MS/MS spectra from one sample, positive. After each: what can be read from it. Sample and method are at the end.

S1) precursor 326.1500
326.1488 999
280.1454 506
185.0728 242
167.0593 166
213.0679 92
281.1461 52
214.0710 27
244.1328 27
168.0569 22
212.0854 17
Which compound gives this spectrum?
Likely formula C18H19N3O3 ([M+H]+, ion C18H20N3O3+). Retention time: 5.3 min.
Assigned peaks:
  326.1488 C18H20N3O3+ (precursor)
  280.1454 C17H18N3O+ (CH2O2 lost)
  244.1328 C15H18NO2+ (C3H2N2O lost)
  185.0728 C11H9N2O+
  167.0593 C11H7N2+
Ranked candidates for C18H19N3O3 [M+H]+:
  0.12 CCC(C)C(NC(=O)c1cc2c(cn1)[nH]c1ccccc12)C(=O)O
  0.09 CCC(C)C(NC(=O)c1nccc2c1[nH]c1ccccc12)C(=O)O (in silico)
  0.05 CC(C)CC(NC(=O)c1cc2c(cn1)[nH]c1ccccc12)C(=O)O
  0.74 something else

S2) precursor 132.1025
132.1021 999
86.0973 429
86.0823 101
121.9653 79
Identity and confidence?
Likely formula C6H13NO2 ([M+H]+, ion C6H14NO2+). Retention time: 8.3 min.
Assigned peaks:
  132.1021 C6H14NO2+ (precursor)
  86.0973 C5H12N+ (CH2O2 lost)
Ranked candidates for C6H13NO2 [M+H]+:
  0.30 Isoleucine, CCC(C)C(N)C(=O)O
  0.05 Leucine, CC(C)CC(N)C(=O)O
  0.65 something else

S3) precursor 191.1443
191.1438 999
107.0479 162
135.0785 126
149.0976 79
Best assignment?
Composition C13H19O+; not identified further. Retention time: 5.0 min.
Assigned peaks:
  191.1438 C13H19O+ (precursor)
  149.0976 C10H13O+ (C3H6 lost)
  135.0785 C9H11O+ (C4H8 lost)
  107.0479 C7H7O+ (C6H12 lost)

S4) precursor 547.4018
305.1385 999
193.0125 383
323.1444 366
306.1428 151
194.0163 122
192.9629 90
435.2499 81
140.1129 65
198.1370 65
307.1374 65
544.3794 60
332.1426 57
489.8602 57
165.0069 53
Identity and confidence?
Likely formula C33H54O6 ([M+H]+, ion C33H55O6+). Likely class: Benzene and substituted derivatives. Retention time: 9.9 min.
Assigned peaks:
  305.1385 C17H21O5+
  193.0125 C9H5O5+
Ranked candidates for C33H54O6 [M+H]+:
  0.32 Tris(2-ethylhexyl)trimellitate, CCCCC(CC)COC(=O)c1ccc(C(=O)OCC(CC)CCCC)c(C(=O)OCC(CC)CCCC)c1
  0.19 trioctyl benzene-1,2,4-tricarboxylate, CCCCCCCCOC(=O)c1ccc(C(=O)OCCCCCCCC)c(C(=O)OCCCCCCCC)c1
  0.07 CCCCCC(C)COC(=O)c1ccc(C(=O)OCCC(C)CCCC)c(C(=O)OCCCCC(C)CC)c1
  0.03 tris(2-methylheptyl) benzene-1,2,4-tricarboxylate, CCCCCC(C)COC(=O)c1ccc(C(=O)OCC(C)CCCCC)c(C(=O)OCC(C)CCCCC)c1
  0.39 something else

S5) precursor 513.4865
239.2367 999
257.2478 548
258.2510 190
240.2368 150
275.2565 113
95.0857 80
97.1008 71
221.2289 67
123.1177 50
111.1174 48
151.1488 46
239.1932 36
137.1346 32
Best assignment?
Composition C32H65O4+; not identified further. Retention time: 7.7 min.
Assigned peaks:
  275.2565 C16H35O3+
  257.2478 C16H33O2+
  239.2367 C16H31O+
  151.1488 C11H19+
  123.1177 C9H15+
  111.1174 C8H15+
  97.1008 C7H13+
  95.0857 C7H11+

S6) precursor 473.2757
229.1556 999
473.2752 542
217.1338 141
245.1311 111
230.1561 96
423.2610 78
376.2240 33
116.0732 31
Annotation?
Likely formula C25H36N4O5 ([M+H]+, ion C25H37N4O5+). Likely class: Polypeptides. Retention time: 3.2 min.
Assigned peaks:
  473.2752 C25H37N4O5+ (precursor)
  423.2610 C21H35N4O5+ (C4H2 lost)
  245.1311 C19H17+
  217.1338 C13H17N2O+
Ranked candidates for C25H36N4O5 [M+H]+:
  0.19 CCC(C)C(NC(=O)C1CCCN1C(=O)C(Cc1ccccc1)NC(=O)C1CCCN1)C(=O)O (in silico)
  0.03 CC(C)CC(NC(=O)C1CCCN1C(=O)C(Cc1ccccc1)NC(=O)C1CCCN1)C(=O)O (in silico)
  0.78 something else

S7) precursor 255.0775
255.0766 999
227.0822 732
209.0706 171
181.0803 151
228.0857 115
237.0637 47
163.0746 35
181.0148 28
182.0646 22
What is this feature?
Likely formula C14H10N2O3 ([M+H]+, ion C14H11N2O3+). Retention time: 4.1 min.
Assigned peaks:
  255.0766 C14H11N2O3+ (precursor)
  237.0637 C14H9N2O2+ (H2O lost)
  227.0822 C13H11N2O2+ (CO lost)
  209.0706 C13H9N2O+ (CH2O2 lost)
Ranked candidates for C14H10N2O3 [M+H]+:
  0.15 9H-Pyrido(3,4-b)indole-3-carboxylic acid, 1-acetyl-, CC(=O)c1nc(C(=O)O)cc2c1[nH]c1ccccc12
  0.05 O=C(O)c1cc2c([nH]c3ccccc32)c(C=CO)n1 (in silico)
  0.03 5-methyl-4-oxo-1H-1,10-phenanthroline-2-carboxylic acid, Cc1cc2cccnc2c2[nH]c(C(=O)O)cc(=O)c12
  0.77 something else

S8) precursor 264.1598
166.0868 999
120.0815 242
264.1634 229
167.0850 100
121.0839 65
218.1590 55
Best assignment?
Formula C15H21NO3, ion [M+H]+. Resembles Phe-C6:0 (CCCCCC(=O)NC(Cc1ccccc1)C(=O)O) but not peak for peak; possibly an isomer. Retention time: 4.3 min.
Assigned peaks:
  167.0850 C13H11+ (C2H11NO3 lost)
  166.0868 C9H12NO2+ (C6H10O lost)
  120.0815 C8H10N+

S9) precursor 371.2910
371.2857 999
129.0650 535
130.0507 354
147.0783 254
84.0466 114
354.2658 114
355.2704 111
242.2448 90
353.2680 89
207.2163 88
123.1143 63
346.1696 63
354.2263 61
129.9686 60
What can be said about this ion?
Composition C20H39N2O4+; not identified further. Retention time: 5.8 min.
Assigned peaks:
  371.2857 C20H39N2O4+ (precursor)
  354.2658 C20H36NO4+ (NH3 lost)
  242.2448 C15H32NO+
  130.0507 C5H8NO3+
  129.0650 C5H9N2O2+

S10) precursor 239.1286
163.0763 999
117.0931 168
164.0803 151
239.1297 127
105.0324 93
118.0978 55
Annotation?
Likely formula C13H18O4 ([M+H]+, ion C13H19O4+). Retention time: 4.1 min.
Assigned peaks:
  239.1297 C13H19O4+ (precursor)
  163.0763 C10H11O2+ (C3H8O2 lost)
  105.0324 C7H5O+
Ranked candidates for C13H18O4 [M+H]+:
  0.30 1-(2-hydroxypropoxy)propan-2-yl benzoate, CC(O)COCC(C)OC(=O)c1ccccc1
  0.12 3-(3-hydroxypropoxy)propyl benzoate, O=C(OCCCOCCCO)c1ccccc1
  0.06 2-(2-hydroxypropoxy)propyl benzoate, CC(O)COC(C)COC(=O)c1ccccc1
  0.06 1-(1-hydroxypropan-2-yloxy)propan-2-yl benzoate, CC(CO)OCC(C)OC(=O)c1ccccc1
  0.03 2-(1-hydroxypropan-2-yloxy)propyl benzoate, CC(CO)OC(C)COC(=O)c1ccccc1
  0.43 something else

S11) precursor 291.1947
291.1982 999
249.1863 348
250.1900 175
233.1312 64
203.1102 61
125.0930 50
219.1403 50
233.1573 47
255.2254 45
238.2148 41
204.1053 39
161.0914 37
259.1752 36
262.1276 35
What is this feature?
Composition C18H27O3+; not identified further. Retention time: 5.7 min.
Assigned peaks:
  291.1982 C18H27O3+ (precursor)
  249.1863 C16H25O2+ (C2H2O lost)

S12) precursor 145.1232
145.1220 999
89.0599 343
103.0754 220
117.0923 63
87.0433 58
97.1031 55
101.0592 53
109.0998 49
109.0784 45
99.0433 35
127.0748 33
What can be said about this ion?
Likely formula C8H16O2 ([M+H]+, ion C8H17O2+). Likely class: Fatty Acyls. Retention time: 4.6 min.
Assigned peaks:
  145.1220 C8H17O2+ (precursor)
  117.0923 C6H13O2+ (C2H4 lost)
  109.0998 C8H13+ (2 H2O lost)
  103.0754 C5H11O2+ (C3H6 lost)
  101.0592 C5H9O2+ (C3H8 lost)
  87.0433 C4H7O2+ (C4H10 lost)
Ranked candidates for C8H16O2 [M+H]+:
  0.23 octanoate, CCCCCCCC(=O)O
  0.05 6-Methylheptanoic acid, CC(C)CCCCC(=O)O
  0.04 Methyl heptanoate, CCCCCCC(=O)OC
  0.68 something else

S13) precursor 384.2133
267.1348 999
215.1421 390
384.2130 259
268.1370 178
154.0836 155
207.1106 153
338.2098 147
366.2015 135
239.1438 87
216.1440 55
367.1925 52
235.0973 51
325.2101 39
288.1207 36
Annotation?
Likely formula C18H29N3O6 ([M+H]+, ion C18H30N3O6+). Retention time: 3.6 min.
Assigned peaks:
  384.2130 C18H30N3O6+ (precursor)
  366.2015 C18H28N3O5+ (H2O lost)
  338.2098 C17H28N3O4+ (CH2O2 lost)
  267.1348 C13H19N2O4+
  239.1438 C17H19O+
  235.0973 C13H15O4+
  215.1421 C15H19O+
  207.1106 C11H15N2O2+
  154.0836 C3H12N3O4+

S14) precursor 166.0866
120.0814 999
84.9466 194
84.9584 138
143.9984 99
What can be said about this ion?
Composition C9H12NO2+; not identified further. May be an in-source fragment. Retention time: 5.1 min.
Assigned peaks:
  120.0814 C8H10N+ (CH2O2 lost)

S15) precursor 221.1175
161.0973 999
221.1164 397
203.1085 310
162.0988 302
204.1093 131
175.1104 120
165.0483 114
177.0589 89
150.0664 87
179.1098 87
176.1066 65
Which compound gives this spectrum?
Composition C13H17O3+; not identified further. Retention time: 6.1 min.
Assigned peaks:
  221.1164 C13H17O3+ (precursor)
  203.1085 C13H15O2+ (H2O lost)
  175.1104 C12H15O+ (CH2O2 lost)
  161.0973 C11H13O+ (C2H4O2 lost)

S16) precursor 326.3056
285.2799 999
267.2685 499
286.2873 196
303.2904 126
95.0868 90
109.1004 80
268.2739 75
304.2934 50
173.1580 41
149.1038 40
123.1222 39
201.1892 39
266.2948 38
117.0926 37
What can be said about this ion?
Composition C20H40NO2+; not identified further. Retention time: 8.2 min.
Assigned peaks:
  285.2799 C18H37O2+ (C2H3N lost)
  267.2685 C18H35O+ (C2H5NO lost)
  109.1004 C8H13+
  95.0868 C7H11+

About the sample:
Sample origin: Staphylococcus haemolyticus
Mass spectrometer: maXis
Sample metadata: medium: Tryptic Soy Broth; material: bacterial culture supernatant extract; setting: healthy human skin isolate; extract: methanol
Study: Staphylococcus healthy skin isolates
